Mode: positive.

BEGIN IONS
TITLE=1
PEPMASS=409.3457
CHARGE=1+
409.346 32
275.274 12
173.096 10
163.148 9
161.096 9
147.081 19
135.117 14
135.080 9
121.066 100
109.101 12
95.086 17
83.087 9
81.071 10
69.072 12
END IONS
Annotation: Likely formula C29H44O ([M+H]+, ion C29H45O+). Class: Steroids and steroid derivatives. Confidence 0.91. RT 10.0 min.
Annotated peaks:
- 409.346 C29H45O+ (precursor)
- 275.274 C20H35+
- 173.096 C12H13O+
- 163.148 C12H19+
- 161.096 C11H13O+
- 147.081 C10H11O+
- 135.117 C10H15+
- 135.080 C9H11O+
- 121.066 C8H9O+
- 109.101 C8H13+
- 95.086 C7H11+
- 83.087 C6H11+
- 81.071 C6H9+
Candidates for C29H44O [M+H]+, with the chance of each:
- C=C(C)C(CC)CCC(C)C1CCC2C3CCC4=CC(=O)C=CC4(C)C3CCC12C (in silico) (14%)
- none of these (86%)

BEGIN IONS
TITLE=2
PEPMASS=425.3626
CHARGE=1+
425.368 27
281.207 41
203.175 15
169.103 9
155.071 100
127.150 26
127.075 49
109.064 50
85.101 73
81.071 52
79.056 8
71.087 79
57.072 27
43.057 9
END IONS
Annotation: Putatively DINCH (C26H48O4, [M+H]+): CC(C)CCCCCCOC(=O)C1CCCCC1C(=O)OCCCCCCC(C)C Stereochemistry is not determined. RT 10.0 min.
Annotated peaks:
- 155.071 C8H11O3+
- 127.075 C7H11O2+
- 109.064 C7H9O+
- 85.101 C6H13+
- 81.071 C6H9+
- 71.087 C5H11+

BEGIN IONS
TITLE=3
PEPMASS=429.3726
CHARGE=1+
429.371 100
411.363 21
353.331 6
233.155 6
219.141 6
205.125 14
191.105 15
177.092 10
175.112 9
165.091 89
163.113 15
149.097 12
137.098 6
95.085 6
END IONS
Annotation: Ion formula C29H49O2+; adduct and structure open. Class: Prenol lipids. Confidence 0.99. RT 10.1 min.
Annotated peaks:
- 429.371 C29H49O2+ (precursor)
- 411.363 C29H47O+ (loss of H2O)
- 233.155 C15H21O2+
- 191.105 C12H15O2+
- 177.092 C11H13O2+
- 175.112 C12H15O+
- 165.091 C10H13O2+
- 163.113 C11H15O+
- 149.097 C10H13O+
- 137.098 C9H13O+
- 95.085 C7H11+
Candidates, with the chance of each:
- Cc1c(C)c2c(c(C)c1O)C=CC(C)(CCCC(C)CCCC(C)CCCC(C)C)O2 as [M+H]+ (12%)
- Tocopherylquinone, CC1=C(C)C(=O)C(CCC(C)(O)CCCC(C)CCCC(C)CCCC(C)C)=C(C)C1=O as [M+H-H2O]+ (9%)
- Cc1c(C)c2c(c(C)c1O)CCC(C)(CCCC(C)CCCC(C)CCCC(C)(C)O)O2 as [M+H-H2O]+ (4%)
- 13-hydroxy-alpha-tocopherol, Cc1c(C)c2c(c(C)c1O)CCC(C)(CCCC(C)CCCC(C)CCCC(C)CO)O2 as [M+H-H2O]+ (3%)
- none of these (72%)

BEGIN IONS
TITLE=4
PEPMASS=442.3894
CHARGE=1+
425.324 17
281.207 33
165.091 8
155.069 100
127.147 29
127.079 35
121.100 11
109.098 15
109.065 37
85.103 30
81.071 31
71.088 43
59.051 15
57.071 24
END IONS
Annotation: Ion formula C26H52NO4+; adduct and structure open. This ion alone may not settle the call. Confidence 0.91. RT 10.1 min.
Annotated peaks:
- 165.091 C10H13O2+
- 155.069 C8H11O3+
- 127.147 C9H19+
- 109.065 C7H9O+
- 81.071 C6H9+
- 57.071 C4H9+

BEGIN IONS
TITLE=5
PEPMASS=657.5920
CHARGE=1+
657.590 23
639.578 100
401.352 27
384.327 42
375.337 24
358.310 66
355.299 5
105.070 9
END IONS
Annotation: Tentative composition C42H77N2O3+. Class: Fatty Acyls. Confidence 0.85. RT 10.1 min.
Annotated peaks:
- 657.590 C42H77N2O3+ (precursor)
- 639.578 C42H75N2O2+ (loss of H2O)
- 401.352 C26H45N2O+
- 384.327 C26H42NO+
- 375.337 C24H43N2O+
- 358.310 C24H40NO+
- 105.070 C8H9+

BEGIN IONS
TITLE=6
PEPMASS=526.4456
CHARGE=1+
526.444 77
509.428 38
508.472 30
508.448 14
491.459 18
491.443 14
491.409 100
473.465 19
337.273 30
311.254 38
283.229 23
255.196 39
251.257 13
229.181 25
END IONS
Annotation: Ion formula C31H60NO5+; adduct and structure open. Class: Glycerolipids. Confidence 0.91. RT 10.2 min.
Annotated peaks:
- 526.444 C31H60NO5+ (precursor)
- 491.409 C31H55O4+ (loss of H2O + NH3)
- 337.273 C21H37O3+
- 255.196 C15H27O3+
- 229.181 C13H25O3+

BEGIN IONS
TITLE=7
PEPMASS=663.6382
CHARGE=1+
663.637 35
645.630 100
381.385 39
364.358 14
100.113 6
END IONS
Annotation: Likely formula C42H82N2O3 ([M+H]+, ion C42H83N2O3+). Class: Fatty Acyls. Confidence 0.76. RT 10.2 min.
Annotated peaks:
- 663.637 C42H83N2O3+ (precursor)
- 645.630 C42H81N2O2+ (loss of H2O)
- 381.385 C24H49N2O+
- 364.358 C24H46NO+
- 100.113 C6H14N+
Candidates, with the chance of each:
- CCCCCCC(O)CCCCCCCCCCC(=O)NCCCCCCNC(=O)CCCCCCCCCCC(O)CCCCCC as [M+H-H2O]+ (6%)
- CCCCCCCCC=CCCCCCCCC(=O)NCCCCCCNC(=O)CCCCCCCCCCC(O)CCCCCC as [M+H]+ (in silico) (6%)
- none of these (88%)

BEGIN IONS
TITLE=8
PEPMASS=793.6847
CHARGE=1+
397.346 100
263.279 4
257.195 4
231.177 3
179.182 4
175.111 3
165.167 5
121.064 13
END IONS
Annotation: Ion formula C56H89O2+; adduct and structure open. Confidence 0.96. RT 10.2 min.
Annotated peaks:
- 397.346 C28H45O+
- 121.064 C8H9O+

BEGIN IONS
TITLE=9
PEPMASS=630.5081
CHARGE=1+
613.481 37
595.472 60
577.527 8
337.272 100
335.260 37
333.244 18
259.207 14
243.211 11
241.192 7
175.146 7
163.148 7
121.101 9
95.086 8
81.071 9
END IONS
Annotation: DG 36:6, C39H64O5, [M+NH4]+; diacylglycerol by its class-specific fragments. Sum composition; the individual chains are not resolved. RT 10.4 min.
Annotated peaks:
- 613.481 C39H65O5+ (loss of NH3)
- 595.472 C39H63O4+ (loss of H2O + NH3)
- 337.272 C21H37O3+
- 335.260 C21H35O3+
- 333.244 C21H33O3+
- 259.207 C18H27O+
- 243.211 C18H27+
- 163.148 C12H19+
- 121.101 C9H13+
- 95.086 C7H11+
- 81.071 C6H9+

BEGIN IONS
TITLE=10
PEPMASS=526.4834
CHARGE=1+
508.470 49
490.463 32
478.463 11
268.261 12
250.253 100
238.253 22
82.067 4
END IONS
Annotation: Ion formula C32H64NO4+; adduct and structure open. Confidence 1.00. RT 10.4 min.
Annotated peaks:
- 508.470 C32H62NO3+ (loss of H2O)
- 490.463 C32H60NO2+ (loss of 2 H2O)
- 478.463 C31H60NO2+ (loss of CH4O2)
- 268.261 C17H34NO+
- 250.253 C17H32N+
- 238.253 C16H32N+

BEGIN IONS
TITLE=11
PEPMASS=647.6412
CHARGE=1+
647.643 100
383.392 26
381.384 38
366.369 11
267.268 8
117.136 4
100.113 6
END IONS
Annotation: Likely formula C42H82N2O2 ([M+H]+, ion C42H83N2O2+). Class: Fatty Acyls. Confidence 0.94. RT 10.5 min.
Annotated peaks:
- 647.643 C42H83N2O2+ (precursor)
- 383.392 C25H51O2+
- 381.384 C24H49N2O+
- 267.268 C18H35O+
- 100.113 C6H14N+
Candidates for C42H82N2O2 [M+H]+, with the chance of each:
- CCCCCCCCC=CCCCCCCCC(=O)NCCCCC(C)NC(=O)CCCCCCCCCCCCCCCCC (20%)
- CCCCCCCCC=CCCCCCCCC(=O)NCCCCCCNC(=O)CCCCCCCCCCCCCCCCC (in silico) (13%)
- none of these (67%)

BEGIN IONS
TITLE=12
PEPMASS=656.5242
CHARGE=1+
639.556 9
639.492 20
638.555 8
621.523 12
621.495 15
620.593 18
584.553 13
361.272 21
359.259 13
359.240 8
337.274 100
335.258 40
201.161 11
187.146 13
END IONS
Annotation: Level 3: DG 38:7 | C41H66O5 | [M+NH4]+. Sum composition; the individual chains are not resolved. RT 10.5 min.
Annotated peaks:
- 361.272 C23H37O3+
- 359.259 C23H35O3+
- 359.240 C26H31O+
- 337.274 C21H37O3+
- 335.258 C21H35O3+

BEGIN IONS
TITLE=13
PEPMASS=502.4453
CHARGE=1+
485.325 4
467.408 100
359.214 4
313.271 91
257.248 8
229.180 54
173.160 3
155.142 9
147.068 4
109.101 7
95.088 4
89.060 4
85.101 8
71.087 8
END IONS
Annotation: Fragments are those of a diacylglycerol. Mass fits DG 10:0_16:0, C29H56O5, as [M+NH4]+. Branching and the place of the chain on the backbone are not determined. RT 10.5 min.
Annotated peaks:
- 467.408 C29H55O4+ (loss of H2O + NH3)
- 313.271 C19H37O3+
- 257.248 C16H33O2+
- 229.180 C13H25O3+
- 155.142 C10H19O+
- 109.101 C8H13+
- 85.101 C6H13+
- 71.087 C5H11+

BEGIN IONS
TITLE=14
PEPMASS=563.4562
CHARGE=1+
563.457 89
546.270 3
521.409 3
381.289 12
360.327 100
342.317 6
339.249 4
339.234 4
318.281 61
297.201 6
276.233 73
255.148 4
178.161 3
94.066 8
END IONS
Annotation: Likely formula C37H58N2O2 ([M+H]+, ion C37H59N2O2+). Class: Benzene and substituted derivatives. Confidence 0.97. RT 10.6 min.
Annotated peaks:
- 563.457 C37H59N2O2+ (precursor)
- 381.289 C25H37N2O+
- 360.327 C24H42NO+
- 342.317 C24H40N+
- 318.281 C21H36NO+
- 276.233 C18H30NO+
- 94.066 C6H8N+
Candidates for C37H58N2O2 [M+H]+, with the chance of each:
- CCCCCCCCCCCC(=O)N(C(=O)Nc1c(C(C)C)cccc1C(C)C)c1c(C(C)C)cccc1C(C)C (in silico) (15%)
- none of these (85%)

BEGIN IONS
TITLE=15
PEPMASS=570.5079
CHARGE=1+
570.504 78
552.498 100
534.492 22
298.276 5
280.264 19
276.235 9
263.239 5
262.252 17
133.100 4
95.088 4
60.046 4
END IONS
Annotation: Likely formula C34H67NO5 ([M+H]+, ion C34H68NO5+). Class: Sphingolipids. Confidence 0.97. RT 10.6 min.
Annotated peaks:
- 570.504 C34H68NO5+ (precursor)
- 552.498 C34H66NO4+ (loss of H2O)
- 534.492 C34H64NO3+ (loss of 2 H2O)
- 298.276 C18H36NO2+
- 280.264 C18H34NO+
- 263.239 C18H31O+
- 262.252 C18H32N+

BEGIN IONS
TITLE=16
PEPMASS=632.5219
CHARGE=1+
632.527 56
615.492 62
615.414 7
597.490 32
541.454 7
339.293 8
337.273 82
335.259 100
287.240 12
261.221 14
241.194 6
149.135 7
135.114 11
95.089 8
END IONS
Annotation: Ion formula C39H70NO5+; adduct and structure open. Class: Glycerolipids. Confidence 1.00. RT 10.7 min.
Annotated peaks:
- 632.527 C39H70NO5+ (precursor)
- 597.490 C39H65O4+ (loss of H2O + NH3)
- 337.273 C21H37O3+
- 335.259 C21H35O3+
- 261.221 C18H29O+
- 241.194 C18H25+

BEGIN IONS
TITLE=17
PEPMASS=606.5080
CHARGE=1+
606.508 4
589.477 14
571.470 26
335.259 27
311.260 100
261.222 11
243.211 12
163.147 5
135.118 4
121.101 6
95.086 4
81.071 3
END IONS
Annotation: Level 3: DG 16:1_18:3 | C37H64O5 | [M+NH4]+. RT 10.7 min.
Annotated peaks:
- 606.508 C37H68NO5+ (precursor)
- 571.470 C37H63O4+ (loss of H2O + NH3)
- 335.259 C21H35O3+
- 311.260 C19H35O3+
- 261.222 C18H29O+
- 243.211 C18H27+
- 163.147 C12H19+
- 121.101 C9H13+
- 95.086 C7H11+

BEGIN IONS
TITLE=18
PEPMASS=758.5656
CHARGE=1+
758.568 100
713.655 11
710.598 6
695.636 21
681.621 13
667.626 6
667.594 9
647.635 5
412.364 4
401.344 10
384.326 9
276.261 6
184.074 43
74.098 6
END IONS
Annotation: Level 3: PC 34:2 | C42H80NO8P | [M+H]+. RT 10.7 min.
Annotated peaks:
- 758.568 C42H81NO8P+ (precursor)
- 401.344 C27H45O2+
- 384.326 C26H42NO+

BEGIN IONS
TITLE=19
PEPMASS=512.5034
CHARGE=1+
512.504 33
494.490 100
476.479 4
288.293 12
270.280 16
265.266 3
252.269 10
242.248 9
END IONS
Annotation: Likely formula C32H65NO3 ([M+H]+, ion C32H66NO3+). Class: Sphingolipids. Confidence 0.99. RT 10.8 min.
Annotated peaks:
- 512.504 C32H66NO3+ (precursor)
- 494.490 C32H64NO2+ (loss of H2O)
- 476.479 C32H62NO+ (loss of 2 H2O)
- 270.280 C17H36NO+
- 252.269 C17H34N+
- 242.248 C15H32NO+

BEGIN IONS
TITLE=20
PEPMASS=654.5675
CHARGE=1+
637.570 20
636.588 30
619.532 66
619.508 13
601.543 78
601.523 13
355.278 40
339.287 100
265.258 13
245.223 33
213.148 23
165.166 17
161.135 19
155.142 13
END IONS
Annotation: Ion formula C39H76NO6+; adduct and structure open. Class: Glycerolipids. Confidence 0.91. RT 10.8 min.
Annotated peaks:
- 619.532 C39H71O5+ (loss of H2O + NH3)
- 601.543 C36H73O6+ (loss of C3H3N)
- 601.523 C39H69O4+ (loss of 2 H2O + NH3)
- 339.287 C21H39O3+
- 213.148 C12H21O3+
- 155.142 C10H19O+

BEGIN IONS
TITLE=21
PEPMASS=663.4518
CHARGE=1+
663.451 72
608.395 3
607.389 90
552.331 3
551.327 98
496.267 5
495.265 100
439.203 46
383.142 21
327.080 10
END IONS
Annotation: C42H63O4P, seen as [M+H]+. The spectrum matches Tris(2,4-di-tert-butylphenyl)phosphate, CC(C)(C)c1ccc(OP(=O)(Oc2ccc(C(C)(C)C)cc2C(C)(C)C)Oc2ccc(C(C)(C)C)cc2C(C)(C)C)c(C(C)(C)C)c1 (MSI level 2). (Organic acids and derivatives > Organic phosphoric acids and derivatives). RT 10.8 min.
Annotated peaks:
- 663.451 C42H64O4P+ (precursor)
- 607.389 C38H56O4P+ (loss of C4H8)
- 551.327 C34H48O4P+
- 495.265 C30H40O4P+
- 439.203 C26H32O4P+
- 383.142 C22H24O4P+

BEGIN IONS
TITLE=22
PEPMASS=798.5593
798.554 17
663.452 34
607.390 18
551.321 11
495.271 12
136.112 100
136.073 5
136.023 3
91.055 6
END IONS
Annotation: No annotation. RT 10.9 min.

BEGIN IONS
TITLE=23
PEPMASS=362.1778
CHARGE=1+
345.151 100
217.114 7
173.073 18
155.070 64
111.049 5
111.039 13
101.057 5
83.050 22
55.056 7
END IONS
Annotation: Likely formula C16H24O8 ([M+NH4]+, ion C16H28NO8+). Confidence 0.90. RT 10.9 min.
Annotated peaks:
- 345.151 C16H25O8+ (loss of NH3)
- 155.070 C8H11O3+
- 83.050 C5H7O+
Candidates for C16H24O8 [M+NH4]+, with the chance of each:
- 1,4,11,14-tetraoxacycloicosane-5,10,15,20-tetrone, O=C1CCCCC(=O)OCCOC(=O)CCCCC(=O)OCCO1 (30%)
- 1,6,11,16-tetraoxacycloicosane-2,5,12,15-tetrone, O=C1CCC(=O)OCCCCOC(=O)CCC(=O)OCCCCO1 (3%)
- none of these (67%)

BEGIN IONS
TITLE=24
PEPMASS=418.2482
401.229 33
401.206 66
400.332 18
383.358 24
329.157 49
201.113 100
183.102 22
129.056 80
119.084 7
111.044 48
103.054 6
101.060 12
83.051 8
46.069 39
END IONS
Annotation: No annotation. RT 10.9 min.

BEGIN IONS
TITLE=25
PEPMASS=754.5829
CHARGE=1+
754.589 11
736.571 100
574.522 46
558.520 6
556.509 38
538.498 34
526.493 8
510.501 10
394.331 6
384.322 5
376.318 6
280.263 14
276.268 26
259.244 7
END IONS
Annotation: Lipid HexCer 37:3;O3 (C43H79NO9, [M+H]+); chains and positions are not fixed. Confidence 0.96. RT 11.0 min.
Annotated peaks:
- 754.589 C43H80NO9+ (precursor)
- 736.571 C43H78NO8+ (loss of H2O)
- 574.522 C37H68NO3+
- 556.509 C37H66NO2+
- 394.331 C24H44NO3+
- 280.263 C18H34NO+
- 276.268 C19H34N+
- 259.244 C19H31+

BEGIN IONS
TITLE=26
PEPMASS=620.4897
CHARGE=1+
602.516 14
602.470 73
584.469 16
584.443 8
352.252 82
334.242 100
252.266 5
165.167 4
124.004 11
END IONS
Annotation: Likely formula C34H69NO6S ([M+H]+, ion C34H70NO6S+). Class: Fatty Acyls. Confidence 0.97. RT 11.0 min.
Annotated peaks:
- 584.469 C34H66NO4S+ (loss of 2 H2O)
- 352.252 C17H38NO4S+
- 334.242 C17H36NO3S+
Candidates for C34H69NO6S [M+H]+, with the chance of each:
- Sulfobacin A, CC(C)CCCCCCCCCCCC(O)CC(=O)NC(CS(=O)(=O)O)C(O)CCCCCCCCCCCC(C)C (43%)
- CCCCCCCCCCCCCCCC(O)C(=O)NC(CS(=O)(=O)O)C(O)CCCCCCCCCCCCCC (17%)
- CC(C)CCCCCCCCCCCCC(O)C(=O)NC(CS(=O)(=O)O)C(O)CCCCCCCCCCCC(C)C (in silico) (5%)
- none of these (35%)

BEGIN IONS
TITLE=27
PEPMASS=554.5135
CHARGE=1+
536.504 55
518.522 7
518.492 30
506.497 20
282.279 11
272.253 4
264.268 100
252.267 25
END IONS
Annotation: Likely formula C34H67NO4 ([M+H]+, ion C34H68NO4+). Class: Organooxygen compounds. Confidence 0.95. RT 11.1 min.
Annotated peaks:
- 536.504 C34H66NO3+ (loss of H2O)
- 518.492 C34H64NO2+ (loss of 2 H2O)
- 506.497 C33H64NO2+ (loss of CH4O2)
- 282.279 C18H36NO+
- 264.268 C18H34N+
- 252.267 C17H34N+

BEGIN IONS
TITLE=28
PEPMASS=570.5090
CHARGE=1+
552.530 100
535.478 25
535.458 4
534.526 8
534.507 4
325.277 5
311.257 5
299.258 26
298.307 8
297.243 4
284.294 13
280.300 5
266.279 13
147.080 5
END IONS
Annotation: diacylglycerol; DG 31:1; C34H64O5; [M+NH4]+. RT 11.1 min.
Annotated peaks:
- 311.257 C19H35O3+
- 299.258 C18H35O3+
- 284.294 C18H38NO+
- 280.300 C19H38N+
- 147.080 C10H11O+

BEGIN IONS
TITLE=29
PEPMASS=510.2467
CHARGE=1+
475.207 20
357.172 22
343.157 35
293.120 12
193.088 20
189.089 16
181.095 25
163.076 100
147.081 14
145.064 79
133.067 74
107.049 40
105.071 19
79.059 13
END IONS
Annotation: Ion formula C29H36NO7+; adduct and structure open. Class: Benzene and substituted derivatives. Confidence 0.98. RT 11.1 min.
Annotated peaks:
- 163.076 C10H11O2+
- 147.081 C10H11O+
- 145.064 C10H9O+
- 107.049 C7H7O+
- 105.071 C8H9+

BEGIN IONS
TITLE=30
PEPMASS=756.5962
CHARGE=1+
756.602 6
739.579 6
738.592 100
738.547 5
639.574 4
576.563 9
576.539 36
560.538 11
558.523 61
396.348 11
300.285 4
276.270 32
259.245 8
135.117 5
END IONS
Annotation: Likely formula C43H81NO9 ([M+H]+, ion C43H82NO9+). Class: Sphingolipids. Confidence 0.97. RT 11.2 min.
Annotated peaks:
- 756.602 C43H82NO9+ (precursor)
- 738.592 C43H80NO8+ (loss of H2O)
- 576.539 C37H70NO3+
- 560.538 C37H70NO2+
- 558.523 C37H68NO2+
- 396.348 C24H46NO3+
- 276.270 C19H34N+
- 135.117 C10H15+

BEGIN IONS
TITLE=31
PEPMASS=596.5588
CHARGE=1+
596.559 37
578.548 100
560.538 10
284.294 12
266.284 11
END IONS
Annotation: Likely formula C37H73NO4 ([M+H]+, ion C37H74NO4+). Class: Sphingolipids. Confidence 0.99. RT 11.3 min.
Annotated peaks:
- 596.559 C37H74NO4+ (precursor)
- 578.548 C37H72NO3+ (loss of H2O)
- 560.538 C37H70NO2+ (loss of 2 H2O)
- 284.294 C18H38NO+
- 266.284 C18H36N+

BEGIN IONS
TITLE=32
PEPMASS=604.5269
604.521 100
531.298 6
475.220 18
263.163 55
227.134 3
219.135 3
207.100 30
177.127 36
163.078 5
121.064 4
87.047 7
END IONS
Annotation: Unassigned. RT 11.4 min.

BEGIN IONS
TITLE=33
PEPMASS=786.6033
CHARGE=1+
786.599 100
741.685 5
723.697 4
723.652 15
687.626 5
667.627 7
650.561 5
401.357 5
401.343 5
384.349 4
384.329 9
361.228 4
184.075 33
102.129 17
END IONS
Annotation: phosphatidylcholine; PC 36:2; C44H84NO8P; [M+H]+. RT 11.4 min.
Annotated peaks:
- 786.599 C44H85NO8P+ (precursor)
- 667.627 C42H83O5+
- 401.343 C27H45O2+
- 384.349 C23H46NO3+
- 384.329 C26H42NO+
- 102.129 C6H16N+

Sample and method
Source given for the study: unidentified soil organisms
Acquired on: TripleTOF 5600
Sample: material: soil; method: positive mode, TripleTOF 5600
Project: Nitrogen deposition soil samples
MassIVE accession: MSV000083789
